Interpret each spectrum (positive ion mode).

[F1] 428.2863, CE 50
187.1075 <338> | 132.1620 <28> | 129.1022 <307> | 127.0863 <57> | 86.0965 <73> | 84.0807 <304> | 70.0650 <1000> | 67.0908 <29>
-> Ion C20H38N5O5+, likely [M+H]+ of C20H37N5O5; structure open. Estimated probability 0.99. RT = 10.5 min

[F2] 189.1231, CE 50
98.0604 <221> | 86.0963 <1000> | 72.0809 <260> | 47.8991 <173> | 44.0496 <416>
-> Ion formula C8H17N2O3+; adduct and structure open. Possibly formed in the source. Estimated probability 0.99. RT = 10.5 min

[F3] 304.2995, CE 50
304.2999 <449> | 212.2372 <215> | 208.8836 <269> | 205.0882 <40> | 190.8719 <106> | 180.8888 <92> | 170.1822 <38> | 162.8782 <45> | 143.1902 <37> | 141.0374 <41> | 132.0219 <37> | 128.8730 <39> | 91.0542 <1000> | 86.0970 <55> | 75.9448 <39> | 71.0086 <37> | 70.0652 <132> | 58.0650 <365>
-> Benzododecinium, CCCCCCCCCCCC[N+](C)(C)Cc1ccccc1 or a close isomer (C21H38N, [M]+). Class: Benzene and substituted derivatives. Estimated probability 0.94. RT = 10.5 min.
Ranked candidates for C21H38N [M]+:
Benzododecinium, CCCCCCCCCCCC[N+](C)(C)Cc1ccccc1, p=94%
none of these, p=6%

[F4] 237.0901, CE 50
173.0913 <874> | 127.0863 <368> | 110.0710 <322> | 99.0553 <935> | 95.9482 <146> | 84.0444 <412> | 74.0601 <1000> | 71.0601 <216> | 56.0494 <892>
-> Ion C8H17N2O4S+, likely [M+H]+ of C8H16N2O4S; structure open. Class: Carboxylic acids and derivatives. Estimated probability 0.93. RT = 10.5 min.
Ranked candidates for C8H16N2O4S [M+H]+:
2-(2-aminopropanoylamino)-4-methylsulfinylbutanoic acid, CC(N)C(=O)NC(CCS(C)=O)C(=O)O, p=17%
CC(NC(=O)C(N)CCS(C)=O)C(=O)O (in silico), p=5%
none of these, p=78%

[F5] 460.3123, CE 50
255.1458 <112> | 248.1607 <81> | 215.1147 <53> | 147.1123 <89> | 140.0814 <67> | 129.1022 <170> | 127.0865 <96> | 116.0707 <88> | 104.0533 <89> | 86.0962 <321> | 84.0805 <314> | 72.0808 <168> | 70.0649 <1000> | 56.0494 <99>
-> Ion C21H42N5O6+, likely [M+H]+ of C21H41N5O6; structure open. Class: Polypeptides. Estimated probability 0.95. RT = 10.5 min

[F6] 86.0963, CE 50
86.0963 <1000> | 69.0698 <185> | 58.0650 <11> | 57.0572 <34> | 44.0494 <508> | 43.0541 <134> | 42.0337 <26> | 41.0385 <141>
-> Ion formula C5H12N+; adduct and structure open. Estimated probability 1.00. RT = 10.5 min

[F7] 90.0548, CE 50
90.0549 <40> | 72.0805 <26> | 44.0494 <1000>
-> Ion formula C3H8NO2+; adduct and structure open. Possibly formed in the source. Estimated probability 1.00. RT = 10.5 min

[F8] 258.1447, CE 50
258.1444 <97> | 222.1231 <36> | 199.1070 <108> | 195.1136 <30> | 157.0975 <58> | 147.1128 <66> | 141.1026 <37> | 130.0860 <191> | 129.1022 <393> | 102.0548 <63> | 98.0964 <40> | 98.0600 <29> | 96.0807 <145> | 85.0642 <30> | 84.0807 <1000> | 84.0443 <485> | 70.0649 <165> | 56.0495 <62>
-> Ion formula C11H20N3O4+; adduct and structure open. Class: Carboxylic acids and derivatives. Estimated probability 1.00. RT = 10.5 min

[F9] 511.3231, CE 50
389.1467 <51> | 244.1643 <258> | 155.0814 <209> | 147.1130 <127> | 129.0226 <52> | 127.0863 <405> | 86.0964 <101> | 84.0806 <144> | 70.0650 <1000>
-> Ion C24H43N6O6+, likely [M+H]+ of C24H42N6O6; structure open. Estimated probability 0.99. RT = 10.5 min.
Ranked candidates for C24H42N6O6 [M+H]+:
CC(C)CC(NC(=O)C1CCCN1C(=O)CN)C(=O)N1CCCC1C(=O)NC(CCCCN)C(=O)O (in silico), p=13%
CCC(C)C(NC(=O)C1CCCN1C(=O)CN)C(=O)N1CCCC1C(=O)NC(CCCCN)C(=O)O (in silico), p=5%
none of these, p=82%

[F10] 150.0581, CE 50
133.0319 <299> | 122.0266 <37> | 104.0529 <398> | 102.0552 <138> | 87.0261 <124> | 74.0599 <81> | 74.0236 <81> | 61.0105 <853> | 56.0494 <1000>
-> C5H11NO2S, seen as [M+H]+. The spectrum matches Methionine, CSCCC(N)C(=O)O (MSI level 2). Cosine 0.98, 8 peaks. RT = 10.5 min

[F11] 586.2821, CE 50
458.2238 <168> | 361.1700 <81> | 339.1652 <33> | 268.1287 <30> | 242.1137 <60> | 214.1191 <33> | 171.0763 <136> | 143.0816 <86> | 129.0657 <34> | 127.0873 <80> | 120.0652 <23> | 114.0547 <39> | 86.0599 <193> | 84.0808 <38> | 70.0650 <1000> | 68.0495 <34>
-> Ion C24H40N7O10+, likely [M+H]+ of C24H39N7O10; structure open. Class: Polypeptides. Estimated probability 0.97. RT = 10.5 min

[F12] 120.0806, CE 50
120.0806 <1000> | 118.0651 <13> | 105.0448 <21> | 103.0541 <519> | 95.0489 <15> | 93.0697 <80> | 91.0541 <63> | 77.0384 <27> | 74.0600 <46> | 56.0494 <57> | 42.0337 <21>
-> Ion formula C8H10N+; adduct and structure open. Possibly formed in the source. Estimated probability 1.00. RT = 10.5 min

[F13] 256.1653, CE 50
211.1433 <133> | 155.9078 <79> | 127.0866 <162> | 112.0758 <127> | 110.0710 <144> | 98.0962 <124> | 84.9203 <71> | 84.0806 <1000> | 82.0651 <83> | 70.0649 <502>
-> Tentative composition C12H22N3O3+. Estimated probability 0.76. RT = 10.5 min

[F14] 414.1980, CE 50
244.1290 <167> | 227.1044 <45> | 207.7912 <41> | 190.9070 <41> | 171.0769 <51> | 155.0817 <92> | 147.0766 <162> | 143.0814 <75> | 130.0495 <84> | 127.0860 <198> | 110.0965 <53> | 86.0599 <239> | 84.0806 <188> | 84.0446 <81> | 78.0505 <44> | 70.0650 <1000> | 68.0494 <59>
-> Ion C17H28N5O7+, likely [M+H]+ of C17H27N5O7; structure open. Class: Polypeptides. Estimated probability 1.00. RT = 10.5 min

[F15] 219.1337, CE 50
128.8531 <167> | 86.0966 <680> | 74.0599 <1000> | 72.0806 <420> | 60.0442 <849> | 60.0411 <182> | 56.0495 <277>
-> Ion formula C9H19N2O4+; adduct and structure open. Class: Carboxylic acids and derivatives. Estimated probability 1.00. RT = 10.5 min

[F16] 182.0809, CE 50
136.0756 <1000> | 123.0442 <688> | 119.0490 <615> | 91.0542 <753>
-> Ion formula C9H12NO3+; adduct and structure open. Class: Carboxylic acids and derivatives. Possibly formed in the source. Estimated probability 1.00. RT = 10.5 min

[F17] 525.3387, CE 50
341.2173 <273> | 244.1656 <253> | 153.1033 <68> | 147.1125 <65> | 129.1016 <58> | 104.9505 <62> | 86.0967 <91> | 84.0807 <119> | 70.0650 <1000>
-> Ion C25H45N6O6+, likely [M+H]+ of C25H44N6O6; structure open. Class: Polypeptides. Estimated probability 0.99. RT = 10.5 min.
Ranked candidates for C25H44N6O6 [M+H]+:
CCC(C)C(NC(=O)C(C)N)C(=O)N1CCCC1C(=O)N1CCCC1C(=O)NC(CCCCN)C(=O)O (in silico), p=15%
CC(C)CC(NC(=O)C(C)N)C(=O)N1CCCC1C(=O)N1CCCC1C(=O)NC(CCCCN)C(=O)O (in silico), p=9%
none of these, p=76%

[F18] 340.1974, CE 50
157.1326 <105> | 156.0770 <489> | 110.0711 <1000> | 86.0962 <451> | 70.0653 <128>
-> Ion C15H26N5O4+, likely [M+H]+ of C15H25N5O4; structure open. Estimated probability 0.99. RT = 10.5 min.
Ranked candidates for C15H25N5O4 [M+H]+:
CCC(C)C(NC(=O)C(C)N)C(=O)NC(Cc1cnc[nH]1)C(=O)O, p=46%
CC(C)CC(NC(=O)C(C)N)C(=O)NC(Cc1cnc[nH]1)C(=O)O, p=5%
none of these, p=49%

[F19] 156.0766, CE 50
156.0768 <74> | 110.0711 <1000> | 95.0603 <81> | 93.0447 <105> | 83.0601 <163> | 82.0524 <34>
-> C6H9N3O2, seen as [M+H]+. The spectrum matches histidine, NC(Cc1cnc[nH]1)C(=O)O (MSI level 2). (Carboxylic acids and derivatives). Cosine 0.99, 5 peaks. Possibly an in-source product of F18. RT = 10.5 min

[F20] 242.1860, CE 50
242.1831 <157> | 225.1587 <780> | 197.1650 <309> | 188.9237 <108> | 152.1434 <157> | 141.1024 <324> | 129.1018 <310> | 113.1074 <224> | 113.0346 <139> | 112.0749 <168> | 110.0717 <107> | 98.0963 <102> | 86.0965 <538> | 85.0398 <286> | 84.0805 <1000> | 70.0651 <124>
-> Ion C12H24N3O2+, likely [M+H]+ of C12H23N3O2; structure open. Estimated probability 0.74. RT = 10.5 min.
Ranked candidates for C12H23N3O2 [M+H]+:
3-(4-aminobutyl)-6-(2-methylpropyl)piperazine-2,5-dione, CC(C)CC1NC(=O)C(CCCCN)NC1=O, p=24%
3-(4-aminobutyl)-6-[(2S)-butan-2-yl]piperazine-2,5-dione, CCC(C)C1NC(=O)C(CCCCN)NC1=O (in silico), p=4%
none of these, p=72%

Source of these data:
Organism: Escherichia coli
MS platform: Thermo Orbitrap Exploris 240
Sample metadata: strain: clinical isolate; treatment: untreated growth control; material: culture supernatant; time: 4 h
Project: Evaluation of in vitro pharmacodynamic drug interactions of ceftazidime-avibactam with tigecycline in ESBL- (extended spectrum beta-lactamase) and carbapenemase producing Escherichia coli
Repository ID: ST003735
